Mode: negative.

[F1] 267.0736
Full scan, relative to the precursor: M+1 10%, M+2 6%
# s 20-100%
134.0356 [C6H4N3O-], 135.0310 [C5H3N4O-], 151.0257 [C5H3N4O2-], 267.0734 [C10H11N4O5- (precursor)]
# m 5-20%
53.0196, 83.8784, 104.9594, 150.0184, 154.9453, 155.9164, 163.0817, 177.0412 [C7H5N4O2-], 221.0337
What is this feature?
C10H11N4O5-; most likely C10H12N4O5 as [M-H]-. No structure assigned. Likely class: Purine nucleosides. Estimated probability 0.96. Eluted at 288 s. CE 35.
Candidates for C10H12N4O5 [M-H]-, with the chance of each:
- 13% O=c1[nH]c2cn(C3CC(O)C(CO)O3)c(=O)nc2[nH]1
- 9% O=c1[nH]c(=O)c2ncn(C3CC(O)C(CO)O3)c2[nH]1
- 8% O=c1ncc2[nH]c(=O)n(C3CC(O)C(CO)O3)c2[nH]1
- 8% O=c1[nH]c(=O)n(C2CC(O)C(CO)O2)c2nc[nH]c12
- 8% O=c1[nH]c2ncn(C3CC(O)C(CO)O3)c(=O)c2[nH]1
- 54% something else

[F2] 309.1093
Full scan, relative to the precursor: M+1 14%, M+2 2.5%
# s 20-100%
87.0084, 128.0349 [C5H6NO3-], 180.0662 [C9H10NO3-]
# m 5-20%
50.0747, 55.9991, 74.9211, 119.0500 [C8H7O-], 127.0510 [C5H7N2O2-], 146.0820, 163.0396 [C9H7O3-], 167.0460 [C7H7N2O3-], 203.9446, 232.8179, 291.0992
Best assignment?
Tentative: Glutamyltyrosine (C14H18N2O6, [M-H]-), C(=O)(O)C(N)CCC(O)=NC(Cc1ccc(O)cc1)C(=O)O, or a close isomer. Compound class: Organic acids and derivatives / Carboxylic acids and derivatives. Eluted at 288 s. CE 35.

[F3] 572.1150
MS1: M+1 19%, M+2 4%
# s 20-100%
134.0469 [C5H4N5-]
# m 5-20%
78.9587 [O3P-], 96.9693 [H2O4P-], 111.0196 [C4H3N2O2-], 211.0010 [C5H8O7P-], 328.0448, 572.1142 [C19H23N7O12P- (precursor)]
# w 0-5%
192.9905, 323.0280, 437.0599
What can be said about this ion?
C19H23N7O12P-; most likely C19H24N7O12P as [M-H]-. No structure assigned. Estimated probability 0.99. Eluted at 289 s. CE 35.
Candidates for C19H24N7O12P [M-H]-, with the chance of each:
- 48% Nc1ncnc2c1ncn2C1OC(CO)C(OP(=O)(O)OCC2OC(n3ccc(=O)[nH]c3=O)C(O)C2O)C1O
- 15% Uridylyladenosine, Nc1ncnc2c1ncn2C1OC(COP(=O)(O)OC2C(CO)OC(n3ccc(=O)[nH]c3=O)C2O)C(O)C1O
- 7% Nc1ncnc2c1ncn2C1OC(CO)C(O)C1OP(=O)(O)OCC1OC(n2ccc(=O)[nH]c2=O)C(O)C1O
- 5% Nc1ncnc2c1ncn2C1OC(COP(=O)(O)OC2C(O)C(CO)OC2n2ccc(O)nc2=O)C(O)C1O
- 25% something else

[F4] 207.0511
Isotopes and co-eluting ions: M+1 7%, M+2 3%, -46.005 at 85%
# s 20-100%
59.0136 [C2H3O2-], 73.0292 [C3H5O2-], 73.9458, 75.0085 [C2H3O3-], 101.0242 [C4H5O3-], 101.9407, 118.9925, 135.0295 [C4H7O5-], 149.9969, 161.0453 [C6H9O5-], 162.9823
# m 5-20%
67.9009, 71.0136 [C3H3O2-], 75.0030, 85.0291 [C4H5O2-], 89.0242 [C3H5O3-], 113.0244 [C5H5O3-], 117.9355, 145.9306, 149.9737, 149.9812, 149.9893, 150.0046, 150.0116, 161.0621, 174.8120
Identity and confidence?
The ion is C7H11O7-. Estimated probability 0.99. Eluted at 315 s. CE 35.

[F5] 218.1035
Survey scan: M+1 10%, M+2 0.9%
# s 20-100%
71.0499 [C4H7O- from *C(C)(C)CO], 88.0401 [C3H6NO2-], 146.0819 [C6H12NO3- from *NC(=O)C(O)C(C)(C)CO]
# m 5-20%
71.0135 [C3H3O2-], 99.0448 [C5H7O2-], 218.1030 [C9H16NO5- (precursor)]
# w 0-5%
59.0135 [C2H3O2- acetate or sugar cross-ring ion], 116.0714 [C5H10NO2-]
What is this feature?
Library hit: pantothenic acid; C9H17NO5; [M-H]-; C(=O)(NCCC(=O)O)C(O)C(C)(C)CO. Belongs to Organic oxygen compounds > Organooxygen compounds. Eluted at 294 s. CE 35.

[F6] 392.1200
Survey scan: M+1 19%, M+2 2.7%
# s 20-100%
87.0085 [C3H3O3-]
# m 5-20%
98.0608 [C5H8NO-], 170.0456 [C7H8NO4-]
# w 0-5%
59.0136, 78.9588
Identity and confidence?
C15H22NO11-; most likely C15H23NO11 as [M-H]-. No structure assigned. Likely class: Organooxygen compounds. Estimated probability 0.92. Eluted at 257 s. CE 35.
Candidates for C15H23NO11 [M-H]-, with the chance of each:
- 18% CC(=O)NC1C(O)CC(O)(C(=O)O)OC1C(O)C(COC(C)=O)OC(C)=O
- 12% CC(=O)NC1C(O)CC(O)(C(=O)O)OC1C(OC(C)=O)C(O)COC(C)=O
- 3% CC(=O)NC(C(O)CC(=O)C(=O)O)C(O)C(OC(C)=O)C(O)COC(C)=O
- 67% something else

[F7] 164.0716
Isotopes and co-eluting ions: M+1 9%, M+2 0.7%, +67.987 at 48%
# s 20-100%
72.0088 [C2H2NO2-], 96.9598, 147.0448 [C9H7O2-], 164.0714 [C9H10NO2- (precursor)]
# m 5-20%
91.0549 [C7H7-]
# w 0-5%
93.9142
Which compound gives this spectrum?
The ion is C9H10NO2-. Likely class: Carboxylic acids and derivatives. Estimated probability 0.99. Eluted at 264 s. CE 35.

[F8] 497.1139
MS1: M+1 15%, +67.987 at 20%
# s 20-100%
135.0308 [C5H3N4O-]
# m 5-20%
78.9588, 134.0470, 149.9728, 149.9800 [C4HNNaO4-], 149.9884, 149.9960, 157.0129, 289.0557, 429.1250 [C16H21N4O10-], 451.1071 [C16H20N4NaO10-]
# w 0-5%
92.9180, 112.1205, 150.0043 [C3H4NO6-], 326.7809, 398.2644, 494.2375
Which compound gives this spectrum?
The ion is C17H22N4NaO12-. Likely class: Purine nucleosides. Another ion of the same compound would help confirm this. Estimated probability 0.92. Eluted at 249 s. CE 35.

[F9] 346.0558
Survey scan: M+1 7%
# s 20-100%
78.9588 [O3P- metaphosphate], 134.0469 [C5H4N5- deprotonated adenine], 211.0010 [C5H8O7P- from *C1OC(CO)C(OP(=O)(O)O)C1O]
# m 5-20%
61.9880, 96.9693 [H2O4P- dihydrogen phosphate], 120.9692 [C2H2O4P-], 346.0550 [C10H13N5O7P- (precursor)]
# w 0-5%
135.0316
Identity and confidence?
Putatively 3'-AMP (C10H14N5O7P, [M-H]-): Nc1ncnc2c1ncn2C1OC(CO)C(OP(=O)(O)O)C1O. Eluted at 240 s. CE 35.

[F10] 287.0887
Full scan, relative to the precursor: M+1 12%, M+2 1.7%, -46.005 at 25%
# s 20-100%
241.0828 [C10H13N2O5-]
# m 5-20%
79.8876, 111.9551, 120.0049, 127.9262, 152.9228, 168.9179, 193.1217, 218.9810, 256.9330
Which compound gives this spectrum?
The ion is C11H15N2O7-. Estimated probability 0.99. Eluted at 276 s. CE 35.

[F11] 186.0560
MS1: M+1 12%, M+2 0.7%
# s 20-100%
142.0659 [C10H8N-]
# m 5-20%
117.9283
# w 0-5%
116.0503 [C8H6N-]
Annotation?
The ion is C11H8NO2-. Likely class: Indoles and derivatives. Estimated probability 1.00. Eluted at 329 s. CE 35.

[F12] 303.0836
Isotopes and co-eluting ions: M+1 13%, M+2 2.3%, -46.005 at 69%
# s 20-100%
101.9406, 124.0401 [C6H6NO2-], 125.0353 [C5H5N2O2-], 145.9305, 167.0459 [C7H7N2O3-], 257.0778 [C10H13N2O6-]
# m 5-20%
127.0277, 216.2106
# w 0-5%
111.0569 [C5H7N2O-]
What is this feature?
The ion is C11H15N2O8-. Estimated probability 1.00. Eluted at 252 s. CE 35.

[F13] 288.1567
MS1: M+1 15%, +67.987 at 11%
# s 20-100%
130.0870 [C6H12NO2-], 157.1343 [C8H17N2O-], 288.1566 [C12H22N3O5- (precursor)]
# m 5-20%
73.0404 [C2H5N2O-], 98.0246 [C4H4NO2-], 100.9463, 101.0717 [C4H9N2O-], 127.0508 [C5H7N2O2-], 140.1081 [C8H14NO-], 143.1186 [C7H15N2O-], 201.1246 [C9H17N2O3-], 212.0768, 214.1558 [C10H20N3O2-], 224.2408, 244.1293 [C10H18N3O4-], 258.1465
What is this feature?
C12H22N3O5-; most likely C12H23N3O5 as [M-H]-. No structure assigned. Estimated probability 0.97. Eluted at 311 s. CE 35.
Candidates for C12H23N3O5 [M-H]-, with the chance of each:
- 13% Ser-Ala-Ile, CCC(C)C(NC(=O)C(C)NC(=O)C(N)CO)C(=O)O
- 10% Ser-Ala-Leu, CC(C)CC(NC(=O)C(C)NC(=O)C(N)CO)C(=O)O
- 77% something else

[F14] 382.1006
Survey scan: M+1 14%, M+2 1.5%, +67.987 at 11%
# s 20-100%
115.0033 [C4H3O4- from *C(CC(=O)O)C(=O)O], 134.0469 [C5H4N5- deprotonated adenine], 206.0681 [C8H8N5O2-], 382.1003 [C14H16N5O8- (precursor)]
# m 5-20%
71.0136 [C3H3O2-], 162.0782 [C7H8N5-]
# w 0-5%
250.0580 [C9H8N5O4- from *n1cnc2c(NC(CC(=O)O)C(=O)O)ncnc21], 266.0896 [C10H12N5O4- from *Nc1ncnc2c1ncn2C1OC(CO)C(O)C1O]
Best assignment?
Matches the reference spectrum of S-N6-succinyladenosine. Formula C14H17N5O8, ion [M-H]-, structure C(=O)(O)CC(Nc1ncnc2c1ncn2C1OC(CO)C(O)C1O)C(=O)O. Class: Nucleosides, nucleotides, and analogues / Purine nucleosides. Eluted at 316 s. CE 35.

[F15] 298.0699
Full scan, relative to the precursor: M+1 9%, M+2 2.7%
# s 20-100%
78.9588 [O3P-], 96.9693 [H2O4P-], 298.0695 [C9H17NO8P- (precursor)]
Which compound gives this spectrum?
The ion is C9H17NO8P-. Estimated probability 1.00. Eluted at 288 s. CE 35.

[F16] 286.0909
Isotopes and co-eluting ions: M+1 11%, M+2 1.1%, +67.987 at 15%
# s 20-100%
88.0401 [C3H6NO2-], 146.0820 [C6H12NO3-], 151.9230, 167.9180, 218.1032 [C9H16NO5-]
# m 5-20%
71.0136 [C3H3O2-], 71.0499 [C4H7O-], 138.0171 [C4H5NNaO3-], 149.9074, 183.9130, 195.9131, 239.9030, 240.0849 [C9H15NNaO5-]
# w 0-5%
59.0517, 96.9054, 99.0451, 116.0716, 135.8881, 145.0453, 172.9783, 183.8197, 196.9141, 209.1449
What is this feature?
The ion is C10H17NNaO7-. Likely class: Carboxylic acids and derivatives. Another ion of the same compound would help confirm this. Estimated probability 0.98. Eluted at 297 s. CE 35.

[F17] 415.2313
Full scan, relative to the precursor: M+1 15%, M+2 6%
# s 20-100%
131.0823 [C5H11N2O2-], 173.1042 [C6H13N4O2-], 385.2196 [C16H29N6O5-], 415.2314 [C17H31N6O6- (precursor)]
# m 5-20%
58.0296 [C2H4NO-], 80.9370, 114.0561 [C5H8NO2-], 145.9550, 156.0778 [C6H10N3O2-], 182.0816 [C9H12NO3-], 184.7820, 192.9559, 200.1766 [C10H22N3O-], 207.8259, 244.1663 [C11H22N3O3-], 257.1984 [C12H25N4O2-], 299.2214, 343.1983 [C15H27N4O5-], 397.2194 [C17H29N6O5-]
# w 0-5%
97.0052
Identity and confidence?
C17H31N6O6-; most likely C17H32N6O6 as [M-H]-. No structure assigned. Likely class: Polypeptides. Estimated probability 0.98. Eluted at 310 s. CE 35.

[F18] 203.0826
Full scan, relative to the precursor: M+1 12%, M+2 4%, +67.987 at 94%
# s 20-100%
74.0245 [C2H4NO2- glycinate], 116.0503 [C8H6N- from *c1c[nH]c2ccccc12], 142.0658 [C10H8N-], 203.0822 [C11H11N2O2- (precursor)]
# m 5-20%
159.0925 [C10H11N2-]
# w 0-5%
72.0089 [C2H2NO2-], 77.0245, 116.9283, 149.1760, 156.9546, 170.0795, 171.0001, 175.1892, 177.7993
What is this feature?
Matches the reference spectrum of Tryptophan. Formula C11H12N2O2, ion [M-H]-, structure NC(Cc1c[nH]c2ccccc12)C(=O)O. Compound class: Indoles and derivatives. Eluted at 323 s. CE 35.

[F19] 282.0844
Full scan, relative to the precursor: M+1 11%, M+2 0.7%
# s 20-100%
133.0153, 150.0418 [C5H4N5O- from *n1cnc2c(O)nc(=N)[nH]c21]
# m 5-20%
108.0200 [C4H2N3O-], 282.0842 [C10H12N5O5- (precursor)]
# w 0-5%
107.0360 [C4H3N4-], 126.0306 [C4H4N3O2-]
What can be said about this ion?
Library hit: Guanosine; C10H13N5O5; [M-H]-; N=c1nc(O)c2ncn(C3OC(CO)C(O)C3O)c2[nH]1. Eluted at 237 s. CE 35.

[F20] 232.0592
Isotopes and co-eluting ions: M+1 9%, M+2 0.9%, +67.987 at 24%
# s 20-100%
72.0088 [C2H2NO2-], 147.0449 [C9H7O2- from *C(Cc1ccccc1)C(=O)O], 164.0714 [C9H10NO2-]
# m 5-20%
96.9597
# w 0-5%
91.0549, 96.9693, 103.0550, 225.2623
Identity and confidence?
C9H11NO2, seen as [M-H+HCOONa]-; assigned to Phenylalanine, NC(Cc1ccccc1)C(=O)O. Likely class: Carboxylic acids and derivatives. Another ion of the same compound would help confirm this. Estimated probability 0.92. Eluted at 264 s. CE 35.

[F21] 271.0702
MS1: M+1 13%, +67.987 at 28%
# s 20-100%
74.0245 [C2H4NO2-], 116.0503 [C8H6N-], 203.0823 [C11H11N2O2-], 225.0642 [C11H10N2NaO2-]
# m 5-20%
130.0661 [C9H8N-], 142.0659 [C10H8N-], 159.0925 [C10H11N2-]
# w 0-5%
271.0710 [C12H12N2NaO4- (precursor)]
Which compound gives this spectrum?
The ion is C12H12N2NaO4-. Another ion of the same compound would help confirm this. Estimated probability 0.96. Eluted at 322 s. CE 35.

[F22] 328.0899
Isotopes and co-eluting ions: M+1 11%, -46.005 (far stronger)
# s 20-100%
150.0418 [C5H4N5O-], 282.0841 [C10H12N5O5-]
# m 5-20%
133.0152
# w 0-5%
107.0359, 108.0200
What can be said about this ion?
The ion is C11H14N5O7-. Likely class: Purine nucleosides. Estimated probability 1.00. Eluted at 240 s. CE 35.

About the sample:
Source: Homo sapiens
MS platform: Thermo Fusion Tribrid Orbitrap
Clinical group: ulcerative colitis
Treatment: before FMT-AID
Material: colon biopsy
Sample: factor: Pre-FMT; chromatography: Reversed phase; ACQUITY UPLC CSH C18 (100 x 1 mm, 1.7 um); sample source: Biopsy
Dataset: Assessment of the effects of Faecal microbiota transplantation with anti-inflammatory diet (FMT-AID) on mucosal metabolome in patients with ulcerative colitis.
